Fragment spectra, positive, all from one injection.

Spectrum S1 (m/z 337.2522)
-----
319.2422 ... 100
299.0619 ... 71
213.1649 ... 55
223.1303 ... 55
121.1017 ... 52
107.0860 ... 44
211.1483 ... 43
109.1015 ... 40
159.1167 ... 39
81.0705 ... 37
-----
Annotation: The ion is C24H33O+. Possibly formed in the source. (p = 0.99). Eluted at 979 s.
Peak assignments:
  81.0705: C6H9+
  107.0860: C8H11+
  109.1015: C8H13+
  121.1017: C9H13+
  159.1167: C12H15+
  211.1483: C16H19+
  213.1649: C16H21+
  319.2422: C24H31+

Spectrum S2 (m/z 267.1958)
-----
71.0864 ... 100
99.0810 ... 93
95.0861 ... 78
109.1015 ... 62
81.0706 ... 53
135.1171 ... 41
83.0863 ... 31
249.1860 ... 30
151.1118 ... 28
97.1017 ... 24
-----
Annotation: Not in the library, but it fragments like FA 18:2;O offset by -30.0470 = -C2H6. So [M+H]+ of C16H26O3. Treat the relationship as a lead only. Eluted at 980 s.
Peak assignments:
  71.0864: C5H11+
  81.0706: C6H9+
  83.0863: C6H11+
  95.0861: C7H11+
  97.1017: C7H13+
  99.0810: C6H11O+
  109.1015: C8H13+
  135.1171: C10H15+
  151.1118: C10H15O+
  249.1860: C16H25O2+

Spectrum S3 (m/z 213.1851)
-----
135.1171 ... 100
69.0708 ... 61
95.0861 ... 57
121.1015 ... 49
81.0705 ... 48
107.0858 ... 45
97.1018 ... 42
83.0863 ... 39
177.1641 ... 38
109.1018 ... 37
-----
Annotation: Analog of FA 14:1; mass difference -14.0157, -CH2. Ion C13H25O2+, neutral C13H24O2. Likely change: one CH2 fewer (demethylated form or lower homolog). The link is tentative. Eluted at 985 s.
Peak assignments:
  69.0708: C5H9+
  81.0705: C6H9+
  83.0863: C6H11+
  95.0861: C7H11+
  97.1018: C7H13+
  107.0858: C8H11+
  109.1018: C8H13+
  135.1171: C10H15+
  177.1641: C13H21+

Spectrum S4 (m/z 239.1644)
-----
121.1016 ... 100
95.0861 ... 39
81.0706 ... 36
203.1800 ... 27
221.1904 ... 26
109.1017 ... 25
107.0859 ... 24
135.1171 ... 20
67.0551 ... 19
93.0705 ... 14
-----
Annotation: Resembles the [M+H]+ spectrum of Jasmonic acid (CCC=CCC1C(=O)CCC1CC(=O)O, m/z 211.1329); the precursor differs by +C2H4. Likely C14H22O3, observed as [M+H]+. The link is tentative. Eluted at 986 s.
Peak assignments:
  67.0551: C5H7+
  81.0706: C6H9+
  93.0705: C7H9+
  95.0861: C7H11+
  107.0859: C8H11+
  109.1017: C8H13+
  121.1016: C9H13+
  135.1171: C10H15+

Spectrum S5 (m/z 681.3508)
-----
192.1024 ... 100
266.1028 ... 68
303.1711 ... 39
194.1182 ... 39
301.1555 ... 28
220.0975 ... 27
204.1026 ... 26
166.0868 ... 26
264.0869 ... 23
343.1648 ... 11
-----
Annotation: No confident match or formula. Eluted at 989 s.

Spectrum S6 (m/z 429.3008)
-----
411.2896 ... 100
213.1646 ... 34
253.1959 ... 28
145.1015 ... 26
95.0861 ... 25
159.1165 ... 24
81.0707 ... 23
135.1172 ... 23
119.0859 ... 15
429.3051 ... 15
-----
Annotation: The ion is C27H41O4+. Class: Steroids and steroid derivatives. (p = 1.00). Eluted at 993 s.
Peak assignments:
  81.0707: C6H9+
  95.0861: C7H11+
  119.0859: C9H11+
  135.1172: C10H15+
  145.1015: C11H13+
  159.1165: C12H15+
  213.1646: C16H21+
  253.1959: C19H25+
  411.2896: C27H39O3+
  429.3051: C27H41O4+ precursor

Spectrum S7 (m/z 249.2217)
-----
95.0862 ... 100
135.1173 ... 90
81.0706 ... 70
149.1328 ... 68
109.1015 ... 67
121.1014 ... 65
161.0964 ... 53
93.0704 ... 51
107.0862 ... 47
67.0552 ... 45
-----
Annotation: The ion is C17H29O+. (p = 1.00). Eluted at 995 s.
Peak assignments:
  67.0552: C5H7+
  81.0706: C6H9+
  93.0704: C7H9+
  95.0862: C7H11+
  107.0862: C8H11+
  109.1015: C8H13+
  121.1014: C9H13+
  135.1173: C10H15+
  149.1328: C11H17+

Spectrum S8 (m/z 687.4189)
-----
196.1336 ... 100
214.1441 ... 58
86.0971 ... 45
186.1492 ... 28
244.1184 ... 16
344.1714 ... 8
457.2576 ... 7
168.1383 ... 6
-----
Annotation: Likely formula C33H55N3O11 ([M+NH4]+, ion C33H59N4O11+). Class: Peptidomimetics. (p = 0.94). Eluted at 999 s.
Peak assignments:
  86.0971: C5H12N+
  168.1383: C10H18NO+
  186.1492: C10H20NO2+
  196.1336: C11H18NO2+
  214.1441: C11H20NO3+
  244.1184: C11H18NO5+
  344.1714: C16H26NO7+
  457.2576: C22H37N2O8+
Ranked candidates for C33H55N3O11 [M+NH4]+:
  CC(C)C1OC(=O)C(C(C)C)N(C)C(=O)C(C(C)C)OC(=O)C(C(C)C(=O)O)N(C)C(=O)C(C(C)C)OC(=O)C(C(C)C)N(C)C1=O (in silico) 0.20
  CC(C)C1OC(=O)C(C(C)C)N(C)C(=O)C(C(C)C)OC(=O)C(C(C)C)N(C)C(=O)C(C(C)C(=O)O)OC(=O)C(C(C)C)N(C)C1=O (in silico) 0.03
  something else 0.77

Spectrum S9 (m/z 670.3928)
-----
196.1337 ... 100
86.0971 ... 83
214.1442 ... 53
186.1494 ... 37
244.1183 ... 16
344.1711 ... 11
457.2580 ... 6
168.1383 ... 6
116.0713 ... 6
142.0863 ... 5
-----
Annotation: Likely formula C33H55N3O11 ([M+H]+, ion C33H56N3O11+). Class: Peptidomimetics. (p = 0.93). Eluted at 999 s.
Peak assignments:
  86.0971: C5H12N+
  116.0713: C5H10NO2+
  142.0863: C7H12NO2+
  168.1383: C10H18NO+
  186.1494: C10H20NO2+
  196.1337: C11H18NO2+
  214.1442: C11H20NO3+
  244.1183: C11H18NO5+
  344.1711: C16H26NO7+
  457.2580: C22H37N2O8+
Ranked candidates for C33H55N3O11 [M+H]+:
  CC(C)C1OC(=O)C(C(C)C)N(C)C(=O)C(C(C)C)OC(=O)C(C(C)C(=O)O)N(C)C(=O)C(C(C)C)OC(=O)C(C(C)C)N(C)C1=O (in silico) 0.18
  something else 0.82

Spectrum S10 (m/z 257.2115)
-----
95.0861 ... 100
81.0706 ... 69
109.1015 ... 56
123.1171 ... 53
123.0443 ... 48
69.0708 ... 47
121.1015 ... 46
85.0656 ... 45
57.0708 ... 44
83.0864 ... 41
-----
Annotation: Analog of FA 14:1; mass difference +30.0106, +CH2O. Formula C15H28O3, [M+H]+. The link is tentative. Eluted at 1000 s.
Peak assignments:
  57.0708: C4H9+
  69.0708: C5H9+
  81.0706: C6H9+
  83.0864: C6H11+
  85.0656: C5H9O+
  95.0861: C7H11+
  109.1015: C8H13+
  121.1015: C9H13+
  123.1171: C9H15+

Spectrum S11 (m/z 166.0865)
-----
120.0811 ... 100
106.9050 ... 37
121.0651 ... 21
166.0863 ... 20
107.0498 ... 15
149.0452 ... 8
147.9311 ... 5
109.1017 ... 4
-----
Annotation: The ion is C9H12NO2+. (p = 1.00). Eluted at 1005 s.
Peak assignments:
  107.0498: C7H7O+
  120.0811: C8H10N+
  121.0651: C8H9O+
  166.0863: C9H12NO2+ precursor
Ranked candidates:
  Cinnamic acid, O=C(O)C=Cc1ccccc1 as [M+NH4]+ 0.29
  Phenylalanine, NC(Cc1ccccc1)C(=O)O as [M+H]+ 0.05
  something else 0.66

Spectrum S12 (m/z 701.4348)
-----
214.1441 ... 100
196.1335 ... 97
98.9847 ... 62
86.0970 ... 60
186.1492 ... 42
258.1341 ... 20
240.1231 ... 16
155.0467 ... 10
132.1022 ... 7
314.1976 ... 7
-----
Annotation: Likely formula C34H57N3O11 ([M+NH4]+, ion C34H61N4O11+). Class: Peptidomimetics. (p = 0.92). Eluted at 1014 s.
Peak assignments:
  86.0970: C5H12N+
  132.1022: C6H14NO2+
  155.0467: C6H7N2O3+
  186.1492: C10H20NO2+
  196.1335: C11H18NO2+
  214.1441: C11H20NO3+
  240.1231: C12H18NO4+
  258.1341: C12H20NO5+
  314.1976: C16H28NO5+
Ranked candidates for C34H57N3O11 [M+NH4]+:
  CCC(C(=O)O)C1C(=O)OC(C(C)C)C(=O)N(C)C(C(C)C)C(=O)OC(C(C)C)C(=O)N(C)C(C(C)C)C(=O)OC(C(C)C)C(=O)N1C (in silico) 0.06
  CC(C)C1OC(=O)C(C(C)C)N(C)C(=O)C(C(C)C)OC(=O)C(C(C)CC(=O)O)N(C)C(=O)C(C(C)C)OC(=O)C(C(C)C)N(C)C1=O (in silico) 0.04
  CCC(C(=O)O)C1OC(=O)C(C(C)C)N(C)C(=O)C(C(C)C)OC(=O)C(C(C)C)N(C)C(=O)C(C(C)C)OC(=O)C(C(C)C)N(C)C1=O (in silico) 0.03
  something else 0.87

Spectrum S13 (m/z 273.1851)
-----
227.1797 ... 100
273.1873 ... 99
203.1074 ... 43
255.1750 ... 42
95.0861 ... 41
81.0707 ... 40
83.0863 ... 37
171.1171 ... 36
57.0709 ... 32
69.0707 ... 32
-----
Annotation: The ion is C18H25O2+. (p = 0.98). Eluted at 1014 s.
Peak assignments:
  57.0709: C4H9+
  69.0707: C5H9+
  81.0707: C6H9+
  83.0863: C6H11+
  95.0861: C7H11+
  171.1171: C13H15+
  203.1074: C13H15O2+
  227.1797: C17H23+
  255.1750: C18H23O+
  273.1873: C18H25O2+ precursor

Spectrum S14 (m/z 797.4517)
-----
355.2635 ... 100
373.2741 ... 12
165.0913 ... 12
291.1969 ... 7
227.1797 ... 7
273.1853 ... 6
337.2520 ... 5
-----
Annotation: Not annotated. Eluted at 1015 s.

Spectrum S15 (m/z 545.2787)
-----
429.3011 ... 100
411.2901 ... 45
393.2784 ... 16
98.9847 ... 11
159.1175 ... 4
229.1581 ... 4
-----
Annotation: Not annotated. Eluted at 1030 s.

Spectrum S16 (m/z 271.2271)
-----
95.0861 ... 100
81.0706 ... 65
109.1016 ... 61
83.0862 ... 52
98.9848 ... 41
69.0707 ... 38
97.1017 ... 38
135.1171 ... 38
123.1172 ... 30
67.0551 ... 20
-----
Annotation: Likely formula C16H30O3 ([M+H]+, ion C16H31O3+). Class: Fatty Acyls. (p = 0.91). Eluted at 1031 s.
Peak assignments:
  67.0551: C5H7+
  69.0707: C5H9+
  81.0706: C6H9+
  83.0862: C6H11+
  95.0861: C7H11+
  97.1017: C7H13+
  109.1016: C8H13+
  123.1172: C9H15+
  135.1171: C10H15+

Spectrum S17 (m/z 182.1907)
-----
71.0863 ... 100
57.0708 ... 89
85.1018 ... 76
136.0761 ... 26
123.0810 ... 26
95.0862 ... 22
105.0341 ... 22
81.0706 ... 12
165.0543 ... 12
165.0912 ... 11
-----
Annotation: The ion is C12H24N+. (p = 1.00). Eluted at 1034 s.
Peak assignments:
  57.0708: C4H9+
  71.0863: C5H11+
  81.0706: C6H9+
  85.1018: C6H13+
  95.0862: C7H11+

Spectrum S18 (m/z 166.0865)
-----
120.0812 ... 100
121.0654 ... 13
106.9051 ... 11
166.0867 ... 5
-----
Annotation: The ion is C9H12NO2+. (p = 1.00). Eluted at 1044 s.
Peak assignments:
  120.0812: C8H10N+
  121.0654: C8H9O+
  166.0867: C9H12NO2+ precursor
Ranked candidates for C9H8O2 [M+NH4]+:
  Cinnamic acid, O=C(O)C=Cc1ccccc1 0.29
  something else 0.71

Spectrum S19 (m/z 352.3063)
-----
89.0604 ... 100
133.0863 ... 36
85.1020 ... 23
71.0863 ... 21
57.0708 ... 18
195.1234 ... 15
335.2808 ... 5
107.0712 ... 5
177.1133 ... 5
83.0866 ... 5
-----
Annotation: Likely formula C18H38O5 ([M+NH4]+, ion C18H42NO5+). Class: Organooxygen compounds. (p = 0.96). Eluted at 1053 s.
Peak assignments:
  57.0708: C4H9+
  71.0863: C5H11+
  83.0866: C6H11+
  85.1020: C6H13+
  107.0712: C4H11O3+
  195.1234: C8H19O5+
  335.2808: C18H39O5+
Ranked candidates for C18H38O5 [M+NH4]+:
  2-[2-[2-(2-decoxyethoxy)ethoxy]ethoxy]ethanol, CCCCCCCCCCOCCOCCOCCOCCO 0.32
  2-[2-[2-[2-(8-methylnonoxy)ethoxy]ethoxy]ethoxy]ethanol, CC(C)CCCCCCCOCCOCCOCCOCCO 0.05
  something else 0.63

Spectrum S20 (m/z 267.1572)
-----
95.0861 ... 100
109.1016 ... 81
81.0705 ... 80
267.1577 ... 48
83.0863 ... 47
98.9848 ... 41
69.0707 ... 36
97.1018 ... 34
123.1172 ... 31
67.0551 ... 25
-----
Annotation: The ion is C13H24NaO4+. Another ion of the same compound would help confirm this. (p = 0.96). Eluted at 1054 s.
Peak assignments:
  67.0551: C5H7+
  69.0707: C5H9+
  81.0705: C6H9+
  83.0863: C6H11+
  95.0861: C7H11+
  97.1018: C7H13+
  109.1016: C8H13+
  123.1172: C9H15+
  267.1577: C13H24NaO4+ precursor

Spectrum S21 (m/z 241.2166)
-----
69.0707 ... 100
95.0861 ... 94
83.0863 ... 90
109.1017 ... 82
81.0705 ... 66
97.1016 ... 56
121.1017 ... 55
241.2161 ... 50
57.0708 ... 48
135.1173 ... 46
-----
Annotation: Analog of FA 14:1; mass difference +14.0157, +CH2. Likely C15H28O2, observed as [M+H]+. Most simply one more CH2 (methylated form or homolog), position undetermined. The link is tentative. Eluted at 1056 s.
Peak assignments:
  57.0708: C4H9+
  69.0707: C5H9+
  81.0705: C6H9+
  83.0863: C6H11+
  95.0861: C7H11+
  97.1016: C7H13+
  109.1017: C8H13+
  121.1017: C9H13+
  241.2161: C15H29O2+ precursor

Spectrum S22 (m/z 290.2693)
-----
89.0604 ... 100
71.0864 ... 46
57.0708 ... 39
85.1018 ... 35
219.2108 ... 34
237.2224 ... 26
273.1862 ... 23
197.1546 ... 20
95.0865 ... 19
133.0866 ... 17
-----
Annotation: The ion is C16H36NO3+. (p = 0.97). Eluted at 1057 s.
Peak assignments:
  57.0708: C4H9+
  71.0864: C5H11+
  85.1018: C6H13+
  95.0865: C7H11+
  219.2108: C16H27+
  237.2224: C16H29O+

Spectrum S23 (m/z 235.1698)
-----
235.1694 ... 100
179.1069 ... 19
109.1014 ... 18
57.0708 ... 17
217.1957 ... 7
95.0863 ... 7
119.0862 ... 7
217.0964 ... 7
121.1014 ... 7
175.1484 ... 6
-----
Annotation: Likely formula C15H22O2 ([M+H]+, ion C15H23O2+). (p = 0.93). Eluted at 1060 s.
Peak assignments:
  57.0708: C4H9+
  95.0863: C7H11+
  109.1014: C8H13+
  119.0862: C9H11+
  121.1014: C9H13+
  175.1484: C13H19+
  179.1069: C11H15O2+
  235.1694: C15H23O2+ precursor
Ranked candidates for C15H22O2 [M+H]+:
  3,5-Ditert-butyl-4-hydroxybenzaldehyde, CC(C)(C)c1cc(C=O)cc(C(C)(C)C)c1O 0.11
  3,5-Di-tert-butylsalicylaldehyde, CC(C)(C)c1cc(C=O)c(O)c(C(C)(C)C)c1 0.11
  3,5-Di-tert-butylbenzoic acid, CC(C)(C)c1cc(C(=O)O)cc(C(C)(C)C)c1 0.04
  something else 0.74

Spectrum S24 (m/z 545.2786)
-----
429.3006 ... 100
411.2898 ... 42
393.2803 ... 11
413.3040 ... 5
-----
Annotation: Unknown. Eluted at 1062 s.

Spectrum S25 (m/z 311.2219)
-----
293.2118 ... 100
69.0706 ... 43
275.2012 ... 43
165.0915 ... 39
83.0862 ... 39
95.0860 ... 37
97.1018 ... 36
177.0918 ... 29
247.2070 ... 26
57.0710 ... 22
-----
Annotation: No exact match. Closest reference: Nephromopsic acid, CCCCCCCCCCCCCC1OC(=O)C(C)C1C(=O)O ([M+H]+ 327.2530), shifted by -16.0313 (-CH4). Formula C18H30O4, [M+H]+. The scaffold is a hypothesis. Eluted at 1065 s.
Peak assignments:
  57.0710: C4H9+
  69.0706: C5H9+
  83.0862: C6H11+
  95.0860: C7H11+
  97.1018: C7H13+
  165.0915: C10H13O2+
  247.2070: C17H27O+
  275.2012: C18H27O2+
  293.2118: C18H29O3+

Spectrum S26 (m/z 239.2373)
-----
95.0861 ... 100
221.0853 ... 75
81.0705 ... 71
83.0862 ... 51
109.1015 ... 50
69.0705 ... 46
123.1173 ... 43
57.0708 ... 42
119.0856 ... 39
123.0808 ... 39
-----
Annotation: Likely formula C16H30O ([M+H]+, ion C16H31O+). (p = 0.91). Eluted at 1075 s.
Peak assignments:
  57.0708: C4H9+
  69.0705: C5H9+
  81.0705: C6H9+
  83.0862: C6H11+
  95.0861: C7H11+
  109.1015: C8H13+
  123.1173: C9H15+

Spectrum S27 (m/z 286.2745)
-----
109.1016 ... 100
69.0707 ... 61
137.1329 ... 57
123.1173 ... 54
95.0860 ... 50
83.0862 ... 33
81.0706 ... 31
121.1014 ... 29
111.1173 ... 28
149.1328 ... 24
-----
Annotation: Likely formula C17H32O2 ([M+NH4]+, ion C17H36NO2+). (p = 0.96). Eluted at 1087 s.
Peak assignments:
  69.0707: C5H9+
  81.0706: C6H9+
  83.0862: C6H11+
  95.0860: C7H11+
  109.1016: C8H13+
  111.1173: C8H15+
  121.1014: C9H13+
  123.1173: C9H15+
  137.1329: C10H17+
  149.1328: C11H17+

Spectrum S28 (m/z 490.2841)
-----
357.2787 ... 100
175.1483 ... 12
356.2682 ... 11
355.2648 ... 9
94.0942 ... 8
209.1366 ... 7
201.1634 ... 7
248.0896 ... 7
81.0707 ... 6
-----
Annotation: No confident match or formula. Eluted at 1088 s.

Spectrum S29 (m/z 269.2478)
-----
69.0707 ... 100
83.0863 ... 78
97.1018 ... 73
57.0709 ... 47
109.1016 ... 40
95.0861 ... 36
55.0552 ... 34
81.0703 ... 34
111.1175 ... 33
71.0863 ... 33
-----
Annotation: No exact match. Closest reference: FA 16:1 ([M+H]+ 255.2319), shifted by +14.0157 (+CH2). Likely C17H32O2, observed as [M+H]+. Probably one more CH2 (methylated form or homolog); the site is not known. The scaffold is a hypothesis. Eluted at 1099 s.
Peak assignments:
  55.0552: C4H7+
  57.0709: C4H9+
  69.0707: C5H9+
  71.0863: C5H11+
  81.0703: C6H9+
  83.0863: C6H11+
  95.0861: C7H11+
  97.1018: C7H13+
  109.1016: C8H13+
  111.1175: C8H15+

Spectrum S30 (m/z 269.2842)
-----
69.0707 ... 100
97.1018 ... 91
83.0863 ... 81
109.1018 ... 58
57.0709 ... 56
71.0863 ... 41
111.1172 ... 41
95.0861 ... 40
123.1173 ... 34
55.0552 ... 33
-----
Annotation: Likely formula C18H36O ([M+H]+, ion C18H37O+). (p = 0.91). Eluted at 1099 s.
Peak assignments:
  55.0552: C4H7+
  57.0709: C4H9+
  69.0707: C5H9+
  71.0863: C5H11+
  83.0863: C6H11+
  95.0861: C7H11+
  97.1018: C7H13+
  109.1018: C8H13+
  111.1172: C8H15+
  123.1173: C9H15+

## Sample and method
Sample origin: Mus musculus
MS platform: Q-Exactive
Study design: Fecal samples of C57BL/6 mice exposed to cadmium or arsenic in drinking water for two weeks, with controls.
Material: feces
Method: nanoLC Q-Exactive positive DDA
Medium: drinking water
Time: 2 weeks exposure
Strain: C57BL/6
Dataset: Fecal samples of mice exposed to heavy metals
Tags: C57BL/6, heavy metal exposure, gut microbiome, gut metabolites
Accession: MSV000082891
